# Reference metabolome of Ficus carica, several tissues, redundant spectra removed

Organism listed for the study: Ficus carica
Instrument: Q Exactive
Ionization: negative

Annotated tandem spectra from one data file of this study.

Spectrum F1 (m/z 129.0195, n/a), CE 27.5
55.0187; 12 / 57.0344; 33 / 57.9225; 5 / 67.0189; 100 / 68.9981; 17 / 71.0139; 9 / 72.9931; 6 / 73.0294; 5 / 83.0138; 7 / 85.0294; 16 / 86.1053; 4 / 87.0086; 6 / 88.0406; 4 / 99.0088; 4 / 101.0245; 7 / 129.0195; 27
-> Composition C5H5O4-; not identified further. Estimated probability 1.00.
Assigned peaks: 129.0195: C5H5O4- precursor; 101.0245: C4H5O3- (loss of CO); 99.0088: C4H3O3- (loss of CH2O); 87.0086: C3H3O3- (loss of C2H2O); 85.0294: C4H5O2- (loss of CO2); 83.0138: C4H3O2- (loss of CH2O2); 73.0294: C3H5O2- (loss of C2O2); 72.9931: C2HO3- (loss of C3H4O); 71.0139: C3H3O2- (loss of C2H2O2); 68.9981: C3HO2- (loss of C2H4O2); 67.0189: C4H3O- (loss of CH2O3); 57.0344: C3H5O- (loss of C2O3); 55.0187: C3H3O- (loss of C2H2O3)

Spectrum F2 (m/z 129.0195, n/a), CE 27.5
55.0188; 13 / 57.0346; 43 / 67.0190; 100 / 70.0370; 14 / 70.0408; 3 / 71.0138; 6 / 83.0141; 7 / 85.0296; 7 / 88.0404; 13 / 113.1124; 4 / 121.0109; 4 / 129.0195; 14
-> Composition C5H5O4-; not identified further. Estimated probability 1.00.
Assigned peaks: 129.0195: C5H5O4- precursor; 85.0296: C4H5O2- (loss of CO2); 83.0141: C4H3O2- (loss of CH2O2); 71.0138: C3H3O2- (loss of C2H2O2); 67.0190: C4H3O- (loss of CH2O3); 57.0346: C3H5O- (loss of C2O3); 55.0188: C3H3O- (loss of C2H2O3)

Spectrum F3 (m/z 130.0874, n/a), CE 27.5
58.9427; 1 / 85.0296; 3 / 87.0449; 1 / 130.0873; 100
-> C6H12NO2-; most likely C6H13NO2 as [M-H]-. No structure assigned. Estimated probability 0.93.
Assigned peaks: 130.0873: C6H12NO2- precursor; 87.0449: C4H7O2- (loss of C2H5N); 85.0296: C4H5O2- (loss of C2H7N)
